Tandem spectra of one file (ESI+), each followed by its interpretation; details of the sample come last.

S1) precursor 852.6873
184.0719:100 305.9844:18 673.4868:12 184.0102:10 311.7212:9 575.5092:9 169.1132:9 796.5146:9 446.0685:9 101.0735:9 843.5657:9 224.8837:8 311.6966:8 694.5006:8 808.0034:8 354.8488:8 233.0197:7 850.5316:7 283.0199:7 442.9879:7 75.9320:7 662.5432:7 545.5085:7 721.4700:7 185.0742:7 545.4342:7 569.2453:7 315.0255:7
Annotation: [M+H]+ of PC O-42:4, C50H94NO7P (rule-based lipid annotation). RT 525 s.
Peak formulas, by exact mass: 233.0197 = C8H10O6P+ | 545.4342 = C31H62O5P+

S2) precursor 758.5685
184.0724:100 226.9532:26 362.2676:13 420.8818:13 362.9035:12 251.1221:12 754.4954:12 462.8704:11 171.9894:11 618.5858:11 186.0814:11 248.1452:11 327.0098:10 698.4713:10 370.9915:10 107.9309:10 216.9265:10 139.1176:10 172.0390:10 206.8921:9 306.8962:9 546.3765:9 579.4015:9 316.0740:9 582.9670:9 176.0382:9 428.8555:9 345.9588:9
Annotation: [M+H]+ of PC 34:2, C42H80NO8P (rule-based lipid annotation). Sum composition; the individual chains are not resolved. RT 749 s.
Peak formulas, by exact mass: 172.0390 = C10H6NO2+ | 362.2676 = C22H36NO3+ | 579.4015 = C30H60O8P+ (C12H21N lost)

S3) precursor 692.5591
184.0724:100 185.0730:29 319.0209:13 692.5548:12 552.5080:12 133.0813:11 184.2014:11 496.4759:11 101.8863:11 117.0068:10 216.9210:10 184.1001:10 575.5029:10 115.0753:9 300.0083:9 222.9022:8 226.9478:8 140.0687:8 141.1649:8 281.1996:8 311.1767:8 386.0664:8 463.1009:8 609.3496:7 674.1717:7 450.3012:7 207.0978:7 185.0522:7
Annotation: Lipid: PC O-30:0 (C38H78NO7P, [M+H]+). Sum composition; the individual chains are not resolved. RT 564 s.
Peak formulas, by exact mass: 115.0753 = C6H11O2+ | 141.1649 = C10H21+ | 311.1767 = C17H28O3P+ | 575.5029 = C37H67O4+ (CH12NO3P lost) | 692.5548 = precursor

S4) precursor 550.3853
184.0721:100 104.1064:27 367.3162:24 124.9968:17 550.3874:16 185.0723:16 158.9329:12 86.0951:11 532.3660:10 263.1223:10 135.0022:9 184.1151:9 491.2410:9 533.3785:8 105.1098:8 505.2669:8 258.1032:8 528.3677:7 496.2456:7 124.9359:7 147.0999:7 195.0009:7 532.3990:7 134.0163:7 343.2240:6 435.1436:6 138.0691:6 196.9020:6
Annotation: LPC 20:1, C28H56NO7P, [M+H]+; lysophosphatidylcholine by its class-specific fragments. Double-bond position and branching are not determined. RT 454 s.
Peak formulas, by exact mass: 104.1064 = C5H14NO+ | 343.2240 = C15H36O6P+ | 550.3874 = precursor

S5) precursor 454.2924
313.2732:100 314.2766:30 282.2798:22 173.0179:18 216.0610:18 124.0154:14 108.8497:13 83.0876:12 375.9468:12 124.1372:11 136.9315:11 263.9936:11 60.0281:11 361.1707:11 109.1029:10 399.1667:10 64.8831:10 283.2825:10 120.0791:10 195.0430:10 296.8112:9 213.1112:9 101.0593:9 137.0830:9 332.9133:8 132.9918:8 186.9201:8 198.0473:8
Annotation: LPE 16:0, C21H44NO7P, [M+H]+; lysophosphatidylethanolamine by its class-specific fragments. RT 402 s.
Peak formulas, by exact mass: 101.0593 = C5H9O2+ | 124.0154 = C2H7NO3P+ | 213.1112 = C11H17O4+ | 282.2798 = C18H36NO+ (C3H9O6P lost) | 313.2732 = C19H37O3+ (C2H8NO4P lost)

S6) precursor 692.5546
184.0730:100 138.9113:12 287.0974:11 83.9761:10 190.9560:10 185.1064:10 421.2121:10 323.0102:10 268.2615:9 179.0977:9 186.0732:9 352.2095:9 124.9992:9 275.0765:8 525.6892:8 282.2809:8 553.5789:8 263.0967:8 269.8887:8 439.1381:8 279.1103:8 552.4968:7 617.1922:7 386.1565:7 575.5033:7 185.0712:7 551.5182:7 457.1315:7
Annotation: Level 3: PC O-30:0 | C38H78NO7P | [M+H]+. RT 558 s.
Peak formulas, by exact mass: 124.9992 = C2H6O4P+ | 268.2615 = C17H34NO+ | 282.2809 = C18H36NO+ | 552.4968 = C34H66NO4+ (C4H13O3P lost) | 575.5033 = C37H67O4+ (CH12NO3P lost)

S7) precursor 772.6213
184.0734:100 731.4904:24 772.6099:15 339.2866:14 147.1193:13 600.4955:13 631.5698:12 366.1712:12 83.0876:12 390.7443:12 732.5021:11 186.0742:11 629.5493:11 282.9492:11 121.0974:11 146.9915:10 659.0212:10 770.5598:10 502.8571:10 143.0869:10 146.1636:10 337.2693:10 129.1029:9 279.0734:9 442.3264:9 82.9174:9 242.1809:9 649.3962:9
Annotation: [M+H]+ of PC O-36:2, C44H86NO7P (rule-based lipid annotation). RT 466 s.
Peak formulas, by exact mass: 442.3264 = C21H49NO6P+ | 629.5493 = C41H73O4+ (C3H14NO3P lost) | 631.5698 = C41H75O4+ (C3H12NO3P lost)

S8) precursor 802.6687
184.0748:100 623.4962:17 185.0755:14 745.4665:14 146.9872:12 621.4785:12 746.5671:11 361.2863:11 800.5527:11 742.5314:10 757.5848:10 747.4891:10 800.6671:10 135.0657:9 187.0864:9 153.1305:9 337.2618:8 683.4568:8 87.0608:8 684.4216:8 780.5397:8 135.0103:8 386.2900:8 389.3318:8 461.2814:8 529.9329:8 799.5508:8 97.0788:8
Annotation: ether phosphatidylcholine; PC O-38:1; C46H92NO7P; [M+H]+. RT 539 s.
Peak formulas, by exact mass: 135.0657 = C5H11O4+

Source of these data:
Species: Homo sapiens
Acquired on: maXis
Material: sputum
Method: C18 reversed-phase, positive ESI, maXis qTOF
Title: Cross Sectional CF Sputum Samples
Accession: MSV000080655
